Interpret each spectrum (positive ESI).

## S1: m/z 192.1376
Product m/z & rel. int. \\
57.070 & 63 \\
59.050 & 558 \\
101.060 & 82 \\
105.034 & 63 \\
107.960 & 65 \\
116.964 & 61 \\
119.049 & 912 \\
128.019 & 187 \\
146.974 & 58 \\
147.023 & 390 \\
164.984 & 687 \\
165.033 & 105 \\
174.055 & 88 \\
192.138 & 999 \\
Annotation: Ion formula C12H18NO+; adduct and structure open. Retention time: 895 s.
Annotated peaks: 57.070: C4H9+; 59.050: C3H7O+; 105.034: C7H5O+ (C5H13N lost); 119.049: C8H7O+ (C4H11N lost); 192.138: precursor

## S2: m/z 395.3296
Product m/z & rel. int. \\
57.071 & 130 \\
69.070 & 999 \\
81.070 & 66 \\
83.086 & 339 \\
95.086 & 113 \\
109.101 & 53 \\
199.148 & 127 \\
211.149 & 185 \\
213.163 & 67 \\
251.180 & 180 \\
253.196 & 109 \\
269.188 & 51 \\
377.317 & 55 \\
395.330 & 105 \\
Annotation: Ion formula C28H43O+; adduct and structure open. Likely class: Steroids and steroid derivatives. Retention time: 790 s.
Annotated peaks: 57.071: C4H9+; 69.070: C5H9+; 81.070: C6H9+; 83.086: C6H11+; 95.086: C7H11+; 109.101: C8H13+; 199.148: C15H19+; 211.149: C16H19+; 213.163: C16H21+; 251.180: C19H23+; 395.330: precursor

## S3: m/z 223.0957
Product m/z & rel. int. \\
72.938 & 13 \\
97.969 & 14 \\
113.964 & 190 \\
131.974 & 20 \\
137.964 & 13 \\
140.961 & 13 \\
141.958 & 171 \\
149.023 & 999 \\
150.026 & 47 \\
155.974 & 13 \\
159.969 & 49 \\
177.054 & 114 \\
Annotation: Best structure, with high confidence: Diethyl phthalate, CCOC(=O)c1ccccc1C(=O)OCC (C12H14O4, [M+H]+). Retention time: 868 s.
Ranked candidates for C12H14O4 [M+H]+: 0.95 Diethyl phthalate, CCOC(=O)c1ccccc1C(=O)OCC; 0.05 other
Annotated peaks: 149.023: C8H5O3+ (C4H10O lost); 177.054: C10H9O3+ (C2H6O lost)

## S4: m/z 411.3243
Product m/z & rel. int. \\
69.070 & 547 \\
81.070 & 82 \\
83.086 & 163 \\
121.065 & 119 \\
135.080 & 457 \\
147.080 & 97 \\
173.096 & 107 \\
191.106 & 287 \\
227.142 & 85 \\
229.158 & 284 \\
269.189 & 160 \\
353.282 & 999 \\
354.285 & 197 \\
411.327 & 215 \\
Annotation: C28H43O2+; most likely C28H42O2 as [M+H]+. No structure assigned. Retention time: 730 s.
Ranked candidates for C28H42O2 [M+H]+: 0.10 CC(C)C(C)C=CC(C)C1CCC2C3=C(CCC21C)C1(C)CCC(O)CC1=CC3=O; 0.90 other
Annotated peaks: 69.070: C5H9+; 81.070: C6H9+; 83.086: C6H11+; 121.065: C8H9O+; 135.080: C9H11O+; 147.080: C10H11O+; 173.096: C12H13O+; 191.106: C12H15O2+; 227.142: C16H19O+; 229.158: C16H21O+; 269.189: C19H25O+; 353.282: C25H37O+ (C3H6O lost); 411.327: precursor

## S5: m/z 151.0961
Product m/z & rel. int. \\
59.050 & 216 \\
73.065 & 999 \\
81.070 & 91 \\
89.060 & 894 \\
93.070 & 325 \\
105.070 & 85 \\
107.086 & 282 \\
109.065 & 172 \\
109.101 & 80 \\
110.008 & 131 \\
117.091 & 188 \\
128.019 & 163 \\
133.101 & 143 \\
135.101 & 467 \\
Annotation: C6H15O4+; most likely C6H14O4 as [M+H]+. No structure assigned. Retention time: 881 s.
Ranked candidates for C6H14O4 [M+H]+: 0.20 Triethylene glycol, OCCOCCOCCO; 0.13 1-ethoxy-2-(2-hydroperoxyethoxy)ethane, CCOCCOCCOO; 0.67 other
Annotated peaks: 59.050: C3H7O+ (C3H8O3 lost); 73.065: C4H9O+ (C2H6O3 lost); 89.060: C4H9O2+ (C2H6O2 lost)

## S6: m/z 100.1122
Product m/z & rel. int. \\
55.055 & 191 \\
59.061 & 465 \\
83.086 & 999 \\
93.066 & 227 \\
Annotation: Ion formula C6H14N+; adduct and structure open. Retention time: 750 s.
Annotated peaks: 55.055: C4H7+ (C2H7N lost); 83.086: C6H11+ (NH3 lost)

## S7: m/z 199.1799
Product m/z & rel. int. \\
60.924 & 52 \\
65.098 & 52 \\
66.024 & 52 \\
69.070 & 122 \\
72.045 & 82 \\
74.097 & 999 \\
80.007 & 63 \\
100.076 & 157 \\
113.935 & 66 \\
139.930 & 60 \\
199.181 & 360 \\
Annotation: C11H23N2O+; most likely C11H22N2O as [M+H]+. No structure assigned. Retention time: 812 s.
Ranked candidates for C11H22N2O [M+H]+: 0.20 3-cyclohexyl-1,1-diethylurea, CCN(CC)C(=O)NC1CCCCC1; 0.80 other
Annotated peaks: 69.070: C5H9+; 72.045: C3H6NO+; 74.097: C4H12N+; 100.076: C5H10NO+ (C6H13N lost); 199.181: precursor

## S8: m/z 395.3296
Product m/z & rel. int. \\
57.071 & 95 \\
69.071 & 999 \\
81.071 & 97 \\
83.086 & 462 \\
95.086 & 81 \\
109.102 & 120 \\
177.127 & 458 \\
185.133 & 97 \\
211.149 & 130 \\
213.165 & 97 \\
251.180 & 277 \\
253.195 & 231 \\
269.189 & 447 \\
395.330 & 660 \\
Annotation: Ion formula C28H43O+; adduct and structure open. Retention time: 738 s.
Annotated peaks: 57.071: C4H9+; 69.071: C5H9+; 81.071: C6H9+; 83.086: C6H11+; 95.086: C7H11+; 109.102: C8H13+; 177.127: C12H17O+; 185.133: C14H17+; 211.149: C16H19+; 251.180: C19H23+; 253.195: C19H25+; 269.189: C19H25O+; 395.330: precursor

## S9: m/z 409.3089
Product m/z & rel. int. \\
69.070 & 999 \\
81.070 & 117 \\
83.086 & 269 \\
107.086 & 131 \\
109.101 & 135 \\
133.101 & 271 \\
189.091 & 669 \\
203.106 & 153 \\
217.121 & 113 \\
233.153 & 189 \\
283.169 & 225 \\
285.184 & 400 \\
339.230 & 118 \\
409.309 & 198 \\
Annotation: C28H41O2+; most likely C28H40O2 as [M+H]+. No structure assigned. Retention time: 756 s.
Ranked candidates for C28H40O2 [M+H]+: 0.14 ganodesterone, CC(C)C(C)C=CC(C)C1CCC2C3=CC(=O)C4=CC(=O)CCC4(C)C3CCC21C; 0.10 CC(C)C(C)C=CC(C)C1CCC2C3=C(CCC21C)C1(C)CCC(=O)CC1=CC3=O (in silico); 0.76 other
Annotated peaks: 69.070: C5H9+; 81.070: C6H9+; 83.086: C6H11+; 107.086: C8H11+; 109.101: C8H13+; 133.101: C10H13+; 189.091: C12H13O2+; 203.106: C13H15O2+; 217.121: C14H17O2+; 233.153: C15H21O2+; 283.169: C19H23O2+; 285.184: C19H25O2+; 339.230: C23H31O2+ (C5H10 lost); 409.309: precursor

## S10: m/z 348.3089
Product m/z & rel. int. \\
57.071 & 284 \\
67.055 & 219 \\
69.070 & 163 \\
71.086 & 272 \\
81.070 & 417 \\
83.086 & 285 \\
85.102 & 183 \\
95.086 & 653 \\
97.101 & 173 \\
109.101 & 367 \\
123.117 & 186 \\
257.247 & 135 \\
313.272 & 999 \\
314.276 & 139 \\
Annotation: Tentative: MG 16:0 (C19H38O4, [M+NH4]+). Retention time: 675 s.
Annotated peaks: 71.086: C5H11+; 81.070: C6H9+; 83.086: C6H11+; 85.102: C6H13+; 95.086: C7H11+; 97.101: C7H13+; 109.101: C8H13+; 123.117: C9H15+; 257.247: C16H33O2+ (C3H9NO2 lost); 313.272: C19H37O3+ (H2O + NH3 lost)

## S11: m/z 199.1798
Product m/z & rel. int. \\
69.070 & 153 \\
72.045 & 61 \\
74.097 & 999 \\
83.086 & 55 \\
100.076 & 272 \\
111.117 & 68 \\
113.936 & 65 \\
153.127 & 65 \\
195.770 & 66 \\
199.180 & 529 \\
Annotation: C11H23N2O+; most likely C11H22N2O as [M+H]+. No structure assigned. Retention time: 768 s.
Ranked candidates for C11H22N2O [M+H]+: 0.20 3-cyclohexyl-1,1-diethylurea, CCN(CC)C(=O)NC1CCCCC1; 0.80 other
Annotated peaks: 69.070: C5H9+; 72.045: C3H6NO+; 74.097: C4H12N+; 83.086: C6H11+; 100.076: C5H10NO+ (C6H13N lost); 111.117: C8H15+ (C3H8N2O lost); 153.127: C10H17O+ (CH6N2 lost); 199.180: precursor

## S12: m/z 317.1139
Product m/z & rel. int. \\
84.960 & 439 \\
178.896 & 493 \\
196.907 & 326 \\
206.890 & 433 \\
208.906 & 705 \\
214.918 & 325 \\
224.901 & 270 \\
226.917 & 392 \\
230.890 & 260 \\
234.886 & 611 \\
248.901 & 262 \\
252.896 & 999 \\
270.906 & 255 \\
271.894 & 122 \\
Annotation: Unassigned. Retention time: 861 s.

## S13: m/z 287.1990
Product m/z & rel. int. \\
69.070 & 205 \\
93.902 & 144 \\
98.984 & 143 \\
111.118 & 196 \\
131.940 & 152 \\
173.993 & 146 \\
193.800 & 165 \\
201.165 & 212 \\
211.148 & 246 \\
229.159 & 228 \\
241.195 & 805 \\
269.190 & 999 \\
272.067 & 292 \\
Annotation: Ion formula C19H27O2+; adduct and structure open. Retention time: 685 s.
Annotated peaks: 69.070: C5H9+; 111.118: C8H15+; 201.165: C15H21+ (C4H6O2 lost); 211.148: C16H19+ (C3H8O2 lost); 229.159: C16H21O+ (C3H6O lost); 241.195: C18H25+ (CH2O2 lost); 269.190: C19H25O+ (H2O lost)

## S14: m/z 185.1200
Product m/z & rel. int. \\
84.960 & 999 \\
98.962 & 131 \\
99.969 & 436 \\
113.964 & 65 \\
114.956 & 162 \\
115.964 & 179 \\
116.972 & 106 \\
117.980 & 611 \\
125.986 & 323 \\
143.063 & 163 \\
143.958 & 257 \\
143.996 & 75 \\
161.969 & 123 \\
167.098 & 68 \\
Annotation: Unknown. Retention time: 872 s.

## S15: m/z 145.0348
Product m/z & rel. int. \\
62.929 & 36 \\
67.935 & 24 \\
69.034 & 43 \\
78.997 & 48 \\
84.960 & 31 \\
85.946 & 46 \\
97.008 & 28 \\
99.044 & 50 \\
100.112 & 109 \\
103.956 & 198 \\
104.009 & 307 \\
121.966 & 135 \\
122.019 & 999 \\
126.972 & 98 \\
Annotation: Unknown. Retention time: 874 s.

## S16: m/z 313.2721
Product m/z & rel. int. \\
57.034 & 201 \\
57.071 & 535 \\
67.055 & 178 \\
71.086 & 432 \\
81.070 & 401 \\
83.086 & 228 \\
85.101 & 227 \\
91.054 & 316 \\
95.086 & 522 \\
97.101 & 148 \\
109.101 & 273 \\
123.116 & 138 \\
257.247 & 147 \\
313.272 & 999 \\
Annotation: Ion formula C19H37O3+; adduct and structure open. Likely class: Glycerolipids. Retention time: 678 s.
Annotated peaks: 57.034: C3H5O+; 57.071: C4H9+; 67.055: C5H7+; 71.086: C5H11+; 81.070: C6H9+; 83.086: C6H11+; 85.101: C6H13+; 91.054: C7H7+; 95.086: C7H11+; 97.101: C7H13+; 109.101: C8H13+; 123.116: C9H15+; 257.247: C16H33O2+ (C3H4O lost); 313.272: precursor

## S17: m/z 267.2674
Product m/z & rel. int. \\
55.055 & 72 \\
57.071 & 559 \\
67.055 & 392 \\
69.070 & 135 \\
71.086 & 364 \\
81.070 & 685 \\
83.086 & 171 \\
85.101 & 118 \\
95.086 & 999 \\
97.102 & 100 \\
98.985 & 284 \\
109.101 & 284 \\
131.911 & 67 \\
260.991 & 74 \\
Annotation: Ion formula C18H35O+; adduct and structure open. Retention time: 739 s.
Annotated peaks: 55.055: C4H7+; 57.071: C4H9+; 67.055: C5H7+; 69.070: C5H9+; 71.086: C5H11+; 81.070: C6H9+; 83.086: C6H11+; 85.101: C6H13+; 95.086: C7H11+; 97.102: C7H13+; 109.101: C8H13+

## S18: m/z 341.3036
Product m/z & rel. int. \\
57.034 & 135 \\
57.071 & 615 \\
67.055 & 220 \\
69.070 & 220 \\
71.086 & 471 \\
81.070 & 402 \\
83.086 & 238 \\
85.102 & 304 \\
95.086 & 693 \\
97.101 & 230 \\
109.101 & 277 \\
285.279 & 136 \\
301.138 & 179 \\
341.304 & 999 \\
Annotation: Ion formula C21H41O3+; adduct and structure open. Likely class: Glycerolipids. Retention time: 733 s.
Annotated peaks: 57.034: C3H5O+; 57.071: C4H9+; 67.055: C5H7+; 69.070: C5H9+; 71.086: C5H11+; 81.070: C6H9+; 83.086: C6H11+; 85.102: C6H13+; 95.086: C7H11+; 97.101: C7H13+; 109.101: C8H13+; 285.279: C18H37O2+ (C3H4O lost); 341.304: precursor

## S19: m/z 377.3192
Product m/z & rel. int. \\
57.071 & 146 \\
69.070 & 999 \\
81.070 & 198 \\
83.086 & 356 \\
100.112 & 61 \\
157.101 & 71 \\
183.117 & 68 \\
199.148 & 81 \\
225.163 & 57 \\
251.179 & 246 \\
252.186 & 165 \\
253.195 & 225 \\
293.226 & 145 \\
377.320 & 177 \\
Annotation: Ion formula C28H41+; adduct and structure open. Likely class: Steroids and steroid derivatives. Retention time: 788 s.
Annotated peaks: 57.071: C4H9+; 69.070: C5H9+; 81.070: C6H9+; 83.086: C6H11+; 157.101: C12H13+; 183.117: C14H15+; 199.148: C15H19+; 225.163: C17H21+; 251.179: C19H23+; 252.186: C19H24+•; 253.195: C19H25+; 293.226: C22H29+ (C6H12 lost); 377.320: precursor

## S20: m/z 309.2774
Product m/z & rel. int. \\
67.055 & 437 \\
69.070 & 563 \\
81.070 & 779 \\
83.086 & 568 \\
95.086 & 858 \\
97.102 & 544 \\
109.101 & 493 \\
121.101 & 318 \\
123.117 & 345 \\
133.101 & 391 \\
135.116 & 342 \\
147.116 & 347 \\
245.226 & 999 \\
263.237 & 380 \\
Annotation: C20H37O2+; most likely C20H36O2 as [M+H]+. No structure assigned. Retention time: 765 s.
Annotated peaks: 67.055: C5H7+; 69.070: C5H9+; 81.070: C6H9+; 83.086: C6H11+; 95.086: C7H11+; 97.102: C7H13+; 109.101: C8H13+; 121.101: C9H13+; 123.117: C9H15+; 133.101: C10H13+; 135.116: C10H15+; 147.116: C11H15+; 245.226: C18H29+ (C2H8O2 lost); 263.237: C18H31O+ (C2H6O lost)

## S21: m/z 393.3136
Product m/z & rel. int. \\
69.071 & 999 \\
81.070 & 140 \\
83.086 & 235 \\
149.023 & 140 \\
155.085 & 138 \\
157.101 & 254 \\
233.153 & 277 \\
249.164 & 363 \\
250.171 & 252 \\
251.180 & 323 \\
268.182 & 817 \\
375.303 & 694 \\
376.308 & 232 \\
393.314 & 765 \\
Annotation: Ion formula C28H41O+; adduct and structure open. Retention time: 745 s.
Annotated peaks: 69.071: C5H9+; 81.070: C6H9+; 83.086: C6H11+; 155.085: C12H11+; 157.101: C12H13+; 249.164: C19H21+; 250.171: C19H22+•; 251.180: C19H23+; 268.182: C19H24O+•; 375.303: C28H39+ (H2O lost); 393.314: precursor

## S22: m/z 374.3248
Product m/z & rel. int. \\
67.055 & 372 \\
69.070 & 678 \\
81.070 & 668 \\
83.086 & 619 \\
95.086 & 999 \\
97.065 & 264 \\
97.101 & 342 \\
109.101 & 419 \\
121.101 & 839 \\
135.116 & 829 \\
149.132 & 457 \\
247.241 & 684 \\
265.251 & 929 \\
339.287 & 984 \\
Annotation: C21H44NO4+; most likely C21H40O4 as [M+NH4]+. No structure assigned. Retention time: 674 s.
Annotated peaks: 67.055: C5H7+; 69.070: C5H9+; 81.070: C6H9+; 83.086: C6H11+; 95.086: C7H11+; 97.065: C6H9O+; 97.101: C7H13+; 109.101: C8H13+; 121.101: C9H13+; 135.116: C10H15+; 149.132: C11H17+; 247.241: C18H31+; 265.251: C18H33O+

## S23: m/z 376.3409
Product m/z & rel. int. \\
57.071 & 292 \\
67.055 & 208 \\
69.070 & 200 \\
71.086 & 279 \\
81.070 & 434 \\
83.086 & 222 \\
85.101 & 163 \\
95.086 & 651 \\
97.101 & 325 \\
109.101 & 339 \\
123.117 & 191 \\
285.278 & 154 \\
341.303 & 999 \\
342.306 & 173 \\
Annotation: [M+NH4]+ of C21H42O4. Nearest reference: MG 18:0; the fit is partial. Retention time: 742 s.
Annotated peaks: 71.086: C5H11+; 81.070: C6H9+; 83.086: C6H11+; 85.101: C6H13+; 95.086: C7H11+; 97.101: C7H13+; 109.101: C8H13+; 123.117: C9H15+; 285.278: C18H37O2+ (C3H9NO2 lost); 341.303: C21H41O3+ (H2O + NH3 lost)

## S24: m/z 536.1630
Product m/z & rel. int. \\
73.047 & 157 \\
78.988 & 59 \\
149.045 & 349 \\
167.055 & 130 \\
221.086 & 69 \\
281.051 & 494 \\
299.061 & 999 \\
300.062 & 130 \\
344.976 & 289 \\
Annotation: Unassigned. Retention time: 873 s.

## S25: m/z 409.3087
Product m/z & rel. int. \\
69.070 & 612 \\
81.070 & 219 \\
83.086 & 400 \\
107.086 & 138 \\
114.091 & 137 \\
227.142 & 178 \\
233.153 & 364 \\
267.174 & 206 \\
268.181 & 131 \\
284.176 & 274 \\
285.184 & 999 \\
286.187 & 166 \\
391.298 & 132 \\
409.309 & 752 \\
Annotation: Ion formula C28H41O2+; adduct and structure open. Retention time: 690 s.
Annotated peaks: 69.070: C5H9+; 81.070: C6H9+; 83.086: C6H11+; 107.086: C8H11+; 233.153: C15H21O2+; 267.174: C19H23O+; 268.181: C19H24O+•; 284.176: C19H24O2+•; 285.184: C19H25O2+; 391.298: C28H39O+ (H2O lost); 409.309: precursor

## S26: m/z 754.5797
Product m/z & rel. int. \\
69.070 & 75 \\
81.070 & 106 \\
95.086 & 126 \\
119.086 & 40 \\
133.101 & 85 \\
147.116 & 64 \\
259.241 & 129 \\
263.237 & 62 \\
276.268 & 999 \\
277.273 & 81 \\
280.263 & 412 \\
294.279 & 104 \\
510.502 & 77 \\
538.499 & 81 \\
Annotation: C43H80NO9+; most likely C43H79NO9 as [M+H]+. No structure assigned. Retention time: 718 s.
Annotated peaks: 69.070: C5H9+; 81.070: C6H9+; 95.086: C7H11+; 133.101: C10H13+; 147.116: C11H15+; 259.241: C19H31+; 263.237: C18H31O+; 276.268: C19H34N+; 280.263: C18H34NO+; 294.279: C19H36NO+; 510.502: C36H64N+

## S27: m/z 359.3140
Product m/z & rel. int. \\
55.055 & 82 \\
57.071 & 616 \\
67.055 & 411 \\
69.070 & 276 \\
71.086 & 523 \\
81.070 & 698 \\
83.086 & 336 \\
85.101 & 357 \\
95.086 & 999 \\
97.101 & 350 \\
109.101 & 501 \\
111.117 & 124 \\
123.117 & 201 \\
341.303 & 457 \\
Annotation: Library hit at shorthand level: MG 18:0 | C21H42O4 | [M+H]+. Retention time: 733 s.
Annotated peaks: 55.055: C4H7+; 57.071: C4H9+; 67.055: C5H7+; 69.070: C5H9+; 71.086: C5H11+; 81.070: C6H9+; 83.086: C6H11+; 85.101: C6H13+; 95.086: C7H11+; 97.101: C7H13+; 109.101: C8H13+; 111.117: C8H15+; 123.117: C9H15+; 341.303: C21H41O3+ (H2O lost)

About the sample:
Organisms in the study include: Bacteria, Fungi
Instrument: Q Exactive Plus
Setting: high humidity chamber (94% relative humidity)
Material: building material coupon swab
Dataset: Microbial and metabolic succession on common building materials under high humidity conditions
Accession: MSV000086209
